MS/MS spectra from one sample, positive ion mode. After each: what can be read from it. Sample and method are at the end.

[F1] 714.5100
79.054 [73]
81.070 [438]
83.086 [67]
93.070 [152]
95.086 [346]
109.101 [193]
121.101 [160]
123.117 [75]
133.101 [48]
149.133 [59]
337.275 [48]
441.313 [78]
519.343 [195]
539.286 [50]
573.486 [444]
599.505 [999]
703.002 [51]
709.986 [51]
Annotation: phosphatidylethanolamine; PE 34:3; C39H72NO8P; [M+H]+. Only the total of carbons and double bonds is known. Retention time: 993 s.
Fragment ions: 79.054 = C6H7+; 81.070 = C6H9+; 83.086 = C6H11+; 93.070 = C7H9+; 95.086 = C7H11+; 109.101 = C8H13+; 121.101 = C9H13+; 123.117 = C9H15+; 133.101 = C10H13+; 149.133 = C11H17+; 337.275 = C21H37O3+; 441.313 = C25H46O4P+; 519.343 = C27H52O7P+; 573.486 = C37H65O4+

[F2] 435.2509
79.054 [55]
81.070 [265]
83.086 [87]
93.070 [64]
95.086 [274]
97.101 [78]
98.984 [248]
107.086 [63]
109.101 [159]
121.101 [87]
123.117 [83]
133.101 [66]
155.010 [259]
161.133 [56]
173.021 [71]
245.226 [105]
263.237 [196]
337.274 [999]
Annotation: Likely formula C21H39O7P ([M+H]+, ion C21H40O7P+). Likely class: Glycerophospholipids. Estimated probability 0.93. Retention time: 995 s.
Fragment ions: 79.054 = C6H7+; 81.070 = C6H9+; 83.086 = C6H11+; 93.070 = C7H9+; 95.086 = C7H11+; 97.101 = C7H13+; 98.984 = H4O4P+; 107.086 = C8H11+; 109.101 = C8H13+; 121.101 = C9H13+; 123.117 = C9H15+; 133.101 = C10H13+; 155.010 = C3H8O5P+; 161.133 = C12H17+; 173.021 = C3H10O6P+; 245.226 = C18H29+; 263.237 = C18H31O+; 337.274 = C21H37O3+ (H3PO4 lost)

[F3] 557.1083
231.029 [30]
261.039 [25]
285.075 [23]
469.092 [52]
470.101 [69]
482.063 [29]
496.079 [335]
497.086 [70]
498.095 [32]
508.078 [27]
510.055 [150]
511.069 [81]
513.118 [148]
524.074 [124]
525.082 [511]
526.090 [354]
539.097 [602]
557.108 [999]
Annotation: Composition C30H21O11+; not identified further. Estimated probability 0.91. Retention time: 996 s.
Fragment ions: 231.029 = C12H7O5+; 261.039 = C13H9O6+; 469.092 = C27H17O8+ (C3H4O3 lost); 470.101 = C27H18O8+•; 496.079 = C28H16O9+•; 497.086 = C28H17O9+ (C2H4O2 lost); 513.118 = C29H21O9+ (CO2 lost); 524.074 = C29H16O10+•; 525.082 = C29H17O10+ (CH4O lost); 526.090 = C29H18O10+•; 539.097 = C30H19O10+ (H2O lost); 557.108 = C30H21O11+ precursor

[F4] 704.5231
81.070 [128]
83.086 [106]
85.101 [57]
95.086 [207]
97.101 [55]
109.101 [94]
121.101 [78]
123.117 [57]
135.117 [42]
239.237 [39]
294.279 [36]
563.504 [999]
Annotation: phosphatidylethanolamine; PE 33:1; C38H74NO8P; [M+H]+. Retention time: 996 s.
Fragment ions: 81.070 = C6H9+; 83.086 = C6H11+; 85.101 = C6H13+; 95.086 = C7H11+; 97.101 = C7H13+; 109.101 = C8H13+; 121.101 = C9H13+; 123.117 = C9H15+; 135.117 = C10H15+; 563.504 = C36H67O4+

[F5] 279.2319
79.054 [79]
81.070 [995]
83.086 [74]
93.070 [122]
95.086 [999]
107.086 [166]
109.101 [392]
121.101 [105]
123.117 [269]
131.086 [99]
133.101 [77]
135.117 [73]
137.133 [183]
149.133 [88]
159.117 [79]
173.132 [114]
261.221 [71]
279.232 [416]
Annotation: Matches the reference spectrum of FA 18:3: C18H30O2, ion [M+H]+. Double-bond position and branching are not determined. Retention time: 1000 s.
Fragment ions: 79.054 = C6H7+; 81.070 = C6H9+; 83.086 = C6H11+; 93.070 = C7H9+; 95.086 = C7H11+; 107.086 = C8H11+; 109.101 = C8H13+; 121.101 = C9H13+; 123.117 = C9H15+; 131.086 = C10H11+; 133.101 = C10H13+; 135.117 = C10H15+; 137.133 = C10H17+; 149.133 = C11H17+; 261.221 = C18H29O+ (H2O lost); 279.232 = C18H31O2+ precursor

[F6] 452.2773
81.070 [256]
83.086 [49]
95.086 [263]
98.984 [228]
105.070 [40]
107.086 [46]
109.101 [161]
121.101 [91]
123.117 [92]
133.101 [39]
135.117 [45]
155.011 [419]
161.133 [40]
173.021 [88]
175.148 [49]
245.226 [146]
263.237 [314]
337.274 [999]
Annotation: Composition C21H43NO7P+; not identified further. Likely class: Glycerophospholipids. Estimated probability 0.99. Retention time: 1000 s.
Fragment ions: 81.070 = C6H9+; 83.086 = C6H11+; 95.086 = C7H11+; 98.984 = H4O4P+; 107.086 = C8H11+; 109.101 = C8H13+; 121.101 = C9H13+; 123.117 = C9H15+; 135.117 = C10H15+; 155.011 = C3H8O5P+; 161.133 = C12H17+; 173.021 = C3H10O6P+; 175.148 = C13H19+; 245.226 = C18H29+; 263.237 = C18H31O+

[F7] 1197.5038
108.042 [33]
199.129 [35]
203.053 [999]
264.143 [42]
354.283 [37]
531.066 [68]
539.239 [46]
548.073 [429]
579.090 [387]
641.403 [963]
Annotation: No annotation. Retention time: 1001 s.

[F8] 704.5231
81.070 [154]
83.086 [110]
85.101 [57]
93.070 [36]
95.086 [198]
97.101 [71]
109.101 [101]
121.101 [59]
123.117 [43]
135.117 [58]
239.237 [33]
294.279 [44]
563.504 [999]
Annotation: PE 33:1, C38H74NO8P, [M+H]+; phosphatidylethanolamine by its class-specific fragments. Retention time: 1002 s.
Fragment ions: 81.070 = C6H9+; 83.086 = C6H11+; 85.101 = C6H13+; 95.086 = C7H11+; 97.101 = C7H13+; 109.101 = C8H13+; 121.101 = C9H13+; 123.117 = C9H15+; 135.117 = C10H15+; 294.279 = C19H36NO+; 563.504 = C36H67O4+

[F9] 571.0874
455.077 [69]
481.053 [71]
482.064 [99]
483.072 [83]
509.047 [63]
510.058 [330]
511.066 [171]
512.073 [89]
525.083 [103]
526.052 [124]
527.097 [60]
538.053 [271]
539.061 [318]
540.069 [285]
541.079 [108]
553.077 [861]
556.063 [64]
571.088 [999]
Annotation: Likely formula C30H18O12 ([M+H]+, ion C30H19O12+). Estimated probability 0.85. Retention time: 1005 s.
Chance of each structure for C30H18O12 [M+H]+: 3,4,3',4'-Bisdehydroxanthomegnin, COC1=C(C2=C(OC)C(=O)c3cc4cc(C)oc(=O)c4c(O)c3C2=O)C(=O)c2c(cc3cc(C)oc(=O)c3c2O)C1=O (0.08); 1,1'-bislunatin, COc1cc(O)c2c(c1)C(=O)c1c(c(O)cc(O)c1-c1c(O)cc(O)c3c1C(=O)c1cc(OC)cc(O)c1C3=O)C2=O (0.07); none of these (0.85)
Fragment ions: 455.077 = C26H15O8+; 482.064 = C27H14O9+•; 483.072 = C27H15O9+ (C3H4O3 lost); 511.066 = C28H15O10+ (C2H4O2 lost); 512.073 = C28H16O10+•; 525.083 = C29H17O10+ (CH2O2 lost); 527.097 = C29H19O10+ (CO2 lost); 539.061 = C29H15O11+ (CH4O lost); 540.069 = C29H16O11+•; 541.079 = C29H17O11+ (CH2O lost); 553.077 = C30H17O11+ (H2O lost); 571.088 = C30H19O12+ precursor

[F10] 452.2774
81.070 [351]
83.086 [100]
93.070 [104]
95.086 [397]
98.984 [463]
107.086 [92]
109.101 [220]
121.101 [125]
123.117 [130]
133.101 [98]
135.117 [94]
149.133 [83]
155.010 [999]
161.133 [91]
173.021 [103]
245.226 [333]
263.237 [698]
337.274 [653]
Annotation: Composition C21H43NO7P+; not identified further. Estimated probability 0.99. Retention time: 1006 s.
Fragment ions: 81.070 = C6H9+; 83.086 = C6H11+; 93.070 = C7H9+; 95.086 = C7H11+; 98.984 = H4O4P+; 107.086 = C8H11+; 109.101 = C8H13+; 121.101 = C9H13+; 123.117 = C9H15+; 133.101 = C10H13+; 135.117 = C10H15+; 149.133 = C11H17+; 155.010 = C3H8O5P+; 161.133 = C12H17+; 173.021 = C3H10O6P+; 245.226 = C18H29+; 263.237 = C18H31O+

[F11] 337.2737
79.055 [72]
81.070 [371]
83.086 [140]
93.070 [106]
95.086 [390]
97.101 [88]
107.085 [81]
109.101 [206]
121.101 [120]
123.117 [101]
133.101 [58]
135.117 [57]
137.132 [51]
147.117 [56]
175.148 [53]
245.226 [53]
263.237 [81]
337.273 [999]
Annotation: Composition C21H37O3+; not identified further. Estimated probability 1.00. Retention time: 1006 s.
Fragment ions: 79.055 = C6H7+; 81.070 = C6H9+; 83.086 = C6H11+; 93.070 = C7H9+; 95.086 = C7H11+; 97.101 = C7H13+; 107.085 = C8H11+; 109.101 = C8H13+; 121.101 = C9H13+; 123.117 = C9H15+; 133.101 = C10H13+; 135.117 = C10H15+; 137.132 = C10H17+; 147.117 = C11H15+; 175.148 = C13H19+; 245.226 = C18H29+ (C3H8O3 lost); 263.237 = C18H31O+ (C3H6O2 lost); 337.273 = C21H37O3+ precursor

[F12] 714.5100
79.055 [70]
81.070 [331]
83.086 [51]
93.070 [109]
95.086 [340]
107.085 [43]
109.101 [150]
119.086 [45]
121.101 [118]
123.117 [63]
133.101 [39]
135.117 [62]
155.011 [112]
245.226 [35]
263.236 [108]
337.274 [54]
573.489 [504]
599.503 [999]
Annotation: Fragments are those of a phosphatidylethanolamine. Mass fits PE 34:3, C39H72NO8P, as [M+H]+. Sum composition; the individual chains are not resolved. Retention time: 1007 s.
Fragment ions: 79.055 = C6H7+; 81.070 = C6H9+; 83.086 = C6H11+; 93.070 = C7H9+; 95.086 = C7H11+; 107.085 = C8H11+; 109.101 = C8H13+; 119.086 = C9H11+; 121.101 = C9H13+; 123.117 = C9H15+; 135.117 = C10H15+; 155.011 = C3H8O5P+; 337.274 = C21H37O3+; 573.489 = C37H65O4+

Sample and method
Sample origin: Fusarium culmorum
MS platform: Q-Exactive
Preparation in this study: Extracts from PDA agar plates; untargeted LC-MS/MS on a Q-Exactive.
Run details: treatment: monoculture; medium: PDA agar
Title: Fusarium - Serratia Interaction
